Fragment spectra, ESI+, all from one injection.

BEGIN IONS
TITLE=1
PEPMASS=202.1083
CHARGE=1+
79.0297 5 C4H3N2+
93.0451 8 C5H5N2+
95.0608 5 C5H7N2+
107.0606 3
120.0557 20 C6H6N3+
121.0644 5
122.0717 7 C6H8N3+
134.0714 10 C7H8N3+
135.0664 6
136.0868 5 C7H10N3+
161.0820 100 C8H9N4+
162.0765 3
162.0874 10
162.1025 4
163.0974 7 C8H11N4+
175.0979 6 C9H11N4+
179.0924 11
202.1085 35 C10H12N5+ precursor
END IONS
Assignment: The ion is C10H12N5+. Retention time: 7.7 min.

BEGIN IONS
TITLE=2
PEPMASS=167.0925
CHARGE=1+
109.0762 4
111.0919 3
124.0870 10 C6H10N3+
125.0822 100 C5H9N4+
126.0855 5
126.1023 2
150.1023 5
167.0923 16 C7H11N4O+ precursor
END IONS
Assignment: The ion is C7H11N4O+. Retention time: 7.7 min.

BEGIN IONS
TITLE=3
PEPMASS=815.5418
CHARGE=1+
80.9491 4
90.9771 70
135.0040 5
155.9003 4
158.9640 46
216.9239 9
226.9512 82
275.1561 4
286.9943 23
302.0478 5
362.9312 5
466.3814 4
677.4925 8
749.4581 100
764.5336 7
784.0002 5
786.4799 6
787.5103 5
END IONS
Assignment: Not annotated. Retention time: 7.8 min.

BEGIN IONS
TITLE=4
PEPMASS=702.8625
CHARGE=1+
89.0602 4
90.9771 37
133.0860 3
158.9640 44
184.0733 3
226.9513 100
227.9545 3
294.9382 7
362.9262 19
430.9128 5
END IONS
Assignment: No confident match or formula. Retention time: 7.8 min.

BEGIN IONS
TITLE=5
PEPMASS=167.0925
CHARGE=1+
109.0763 5 C6H9N2+
111.0919 3
122.0713 2
124.0870 13 C6H10N3+
125.0822 100 C5H9N4+
126.0856 6
150.1024 6
167.0923 14 C7H11N4O+ precursor
END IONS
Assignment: The ion is C7H11N4O+. Likely class: Organonitrogen compounds. Retention time: 7.6 min.

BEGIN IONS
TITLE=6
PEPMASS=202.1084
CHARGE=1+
79.0296 5 C4H3N2+
93.0451 7 C5H5N2+
95.0609 4
119.0604 3
120.0558 18 C6H6N3+
121.0640 4
122.0718 4 C6H8N3+
124.0870 3
134.0714 6 C7H8N3+
135.0665 4
136.0867 4
149.0821 3
161.0820 100 C8H9N4+
162.0870 9
163.0975 4 C8H11N4+
175.0979 4
179.0926 11
202.1085 32 C10H12N5+ precursor
END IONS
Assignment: The ion is C10H12N5+. Retention time: 7.4 min.

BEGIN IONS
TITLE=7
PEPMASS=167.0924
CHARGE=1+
109.0762 3
111.0919 2
124.0870 17 C6H10N3+
125.0822 100 C5H9N4+
126.0855 5
150.1024 4
167.0922 14 C7H11N4O+ precursor
END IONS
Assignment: C7H11N4O+; most likely C7H10N4O as [M+H]+. No structure assigned. Retention time: 7.4 min.
Ranked candidates for C7H10N4O [M+H]+: CC(=O)Nc1nc(C)nc(C)n1 (in silico): 0.06; CC(=O)Nc1nnc(C)c(C)n1 (in silico): 0.05; N-[6-(methylamino)pyrimidin-4-yl]acetamide, CNc1cc(NC(C)=O)ncn1: 0.04; none of these: 0.85

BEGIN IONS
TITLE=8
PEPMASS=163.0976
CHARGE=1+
81.0452 33 C4H5N2+
82.0530 29
83.0608 15 C4H7N2+
95.0607 14 C5H7N2+
97.0764 12 C5H9N2+
105.0338 24
107.0607 6 C6H7N2+
121.0634 7
121.0761 9 C7H9N2+
122.0714 95 C6H8N3+
123.0666 7
123.0791 30
123.0918 7
124.0869 13 C6H10N3+
136.0868 39 C7H10N3+
140.0816 11
148.0865 10
163.0976 100 C8H11N4+ precursor
END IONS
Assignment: The ion is C8H11N4+. Retention time: 7.7 min.

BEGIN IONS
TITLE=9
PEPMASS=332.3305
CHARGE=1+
80.9487 2
90.9774 1
91.0546 41 C7H7+
92.0539 1
92.0590 4
105.0344 2
128.9543 1
129.9887 1
149.0596 35
150.0650 3
240.2682 26 C16H34N+
241.2715 6
332.3306 100 C23H42N+ precursor
END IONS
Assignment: The ion is C23H42N+. Retention time: 7.7 min.

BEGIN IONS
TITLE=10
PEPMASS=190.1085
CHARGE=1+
80.0500 13 C5H6N+
107.0606 23 C6H7N2+
108.0560 13 C5H6N3+
109.0764 11 C6H9N2+
110.0715 16 C5H8N3+
111.0795 9
122.0714 11 C6H8N3+
124.0870 14 C6H10N3+
148.0867 33 C8H10N3+
149.0819 100 C7H9N4+
150.0887 13
150.1023 10 C8H12N3+
151.0973 9 C7H11N4+
163.0977 10 C8H11N4+
167.0064 10
173.0819 10 C9H9N4+
175.0977 7
190.1084 36 C9H12N5+ precursor
END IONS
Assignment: The ion is C9H12N5+. Retention time: 7.7 min.

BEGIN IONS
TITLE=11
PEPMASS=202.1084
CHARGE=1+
79.0296 7 C4H3N2+
93.0451 7 C5H5N2+
95.0607 4 C5H7N2+
119.0605 3
120.0559 18 C6H6N3+
121.0643 4
122.0714 5 C6H8N3+
134.0711 8 C7H8N3+
135.0664 6
136.0868 6 C7H10N3+
160.0868 4
161.0820 100 C8H9N4+
162.0767 4
162.0876 10
163.0974 6 C8H11N4+
175.0977 6 C9H11N4+
179.0927 12
202.1086 36 C10H12N5+ precursor
END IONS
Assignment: The ion is C10H12N5+. Retention time: 7.5 min.

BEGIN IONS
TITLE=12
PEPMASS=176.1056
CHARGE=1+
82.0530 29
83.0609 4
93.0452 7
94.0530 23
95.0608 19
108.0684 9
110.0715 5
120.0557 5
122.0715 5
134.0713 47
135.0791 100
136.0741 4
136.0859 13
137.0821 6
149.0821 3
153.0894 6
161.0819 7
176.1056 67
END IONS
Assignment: Not annotated. Retention time: 7.4 min.

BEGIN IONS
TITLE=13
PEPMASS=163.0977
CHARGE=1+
81.0452 35 C4H5N2+
82.0530 29
83.0608 15 C4H7N2+
95.0607 14 C5H7N2+
97.0764 11 C5H9N2+
105.0338 26
107.0606 6 C6H7N2+
121.0636 7
121.0762 9 C7H9N2+
122.0714 91 C6H8N3+
123.0666 7
123.0791 32
123.0919 6
124.0869 11 C6H10N3+
136.0868 38 C7H10N3+
140.0817 11
148.0866 11
163.0976 100 C8H11N4+ precursor
END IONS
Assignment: The ion is C8H11N4+. Retention time: 7.6 min.

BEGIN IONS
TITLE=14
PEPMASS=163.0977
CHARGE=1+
81.0453 34 C4H5N2+
82.0531 29
83.0609 16 C4H7N2+
95.0608 14 C5H7N2+
97.0764 11 C5H9N2+
105.0338 27
107.0606 6 C6H7N2+
121.0636 8
121.0763 8 C7H9N2+
122.0715 90 C6H8N3+
123.0667 6
123.0793 31
123.0920 5
124.0870 11 C6H10N3+
136.0869 39 C7H10N3+
140.0818 12
148.0867 9
163.0977 100 C8H11N4+ precursor
END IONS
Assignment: The ion is C8H11N4+. Retention time: 7.5 min.

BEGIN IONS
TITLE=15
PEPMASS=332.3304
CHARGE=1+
90.9777 1
91.0546 41 C7H7+
92.0589 3
97.0771 1
105.0349 4
128.9545 1
129.9889 1
149.0595 33
150.0649 4
240.2456 2
240.2680 24 C16H34N+
241.2758 3
332.3306 100 C23H42N+ precursor
END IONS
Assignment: The ion is C23H42N+. Likely class: Benzene and substituted derivatives. Retention time: 7.6 min.

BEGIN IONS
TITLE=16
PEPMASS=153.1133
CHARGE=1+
83.0609 5 C4H7N2+
85.0765 11 C4H9N2+
95.0608 20 C5H7N2+
96.0812 3
97.0764 8 C5H9N2+
109.0763 11 C6H9N2+
110.0716 20 C5H8N3+
111.0799 21
111.0919 41 C6H11N2+
112.0872 100 C5H10N3+
113.0713 3
113.0895 5
113.1074 6 C6H13N2+
114.1028 5 C5H12N3+
136.0868 30 C7H10N3+
137.1070 6
138.1023 4
153.1132 52 C7H13N4+ precursor
END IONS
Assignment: The ion is C7H13N4+. Retention time: 7.5 min.

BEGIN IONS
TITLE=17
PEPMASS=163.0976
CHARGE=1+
81.0452 38 C4H5N2+
82.0530 29
83.0609 16 C4H7N2+
95.0607 13 C5H7N2+
97.0764 12 C5H9N2+
105.0337 32
121.0636 8
121.0762 8 C7H9N2+
122.0714 97 C6H8N3+
123.0667 6
123.0791 32
123.0919 6
124.0870 11 C6H10N3+
136.0868 38 C7H10N3+
140.0817 12
146.0710 5 C8H8N3+
148.0865 10
163.0976 100 C8H11N4+ precursor
END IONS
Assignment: The ion is C8H11N4+. Retention time: 7.4 min.

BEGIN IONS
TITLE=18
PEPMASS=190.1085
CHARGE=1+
80.0500 10 C5H6N+
107.0607 17 C6H7N2+
108.0560 12 C5H6N3+
109.0763 8 C6H9N2+
110.0716 12 C5H8N3+
111.0794 8
122.0713 8 C6H8N3+
124.0870 13 C6H10N3+
148.0867 24 C8H10N3+
149.0820 100 C7H9N4+
150.0887 10
150.1024 7 C8H12N3+
151.0974 5 C7H11N4+
163.0976 7 C8H11N4+
167.0064 14
173.0819 8 C9H9N4+
175.0979 5
190.1087 28 C9H12N5+ precursor
END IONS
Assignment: The ion is C9H12N5+. Retention time: 7.4 min.

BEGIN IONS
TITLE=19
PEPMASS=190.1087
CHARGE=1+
80.0500 14 C5H6N+
107.0607 21 C6H7N2+
108.0561 13 C5H6N3+
109.0762 11 C6H9N2+
110.0716 15 C5H8N3+
111.0795 8
122.0713 10 C6H8N3+
124.0870 13 C6H10N3+
148.0867 29 C8H10N3+
148.9957 6
149.0820 100 C7H9N4+
150.0886 11
150.1024 8 C8H12N3+
151.0975 10 C7H11N4+
163.0975 8 C8H11N4+
167.0064 15
173.0819 11 C9H9N4+
190.1089 31 C9H12N5+ precursor
END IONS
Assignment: The ion is C9H12N5+. Retention time: 7.5 min.

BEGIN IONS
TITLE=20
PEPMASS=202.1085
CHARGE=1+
79.0296 5 C4H3N2+
93.0451 6 C5H5N2+
95.0608 3
107.0606 3
120.0557 19 C6H6N3+
121.0641 5
122.0716 4 C6H8N3+
134.0712 8 C7H8N3+
135.0665 5
136.0866 5 C7H10N3+
160.0869 3
161.0820 100 C8H9N4+
162.0764 3
162.0870 8
163.0974 5 C8H11N4+
175.0978 5 C9H11N4+
179.0925 11
202.1085 28 C10H12N5+ precursor
END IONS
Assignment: The ion is C10H12N5+. Retention time: 7.6 min.

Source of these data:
Listed for the study as a whole: Homo sapiens, environmental samples
Mass spectrometer: Orbitrap (Q-Exactive)
Study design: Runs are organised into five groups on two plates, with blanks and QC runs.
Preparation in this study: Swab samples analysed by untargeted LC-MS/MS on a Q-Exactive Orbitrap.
Material: swab
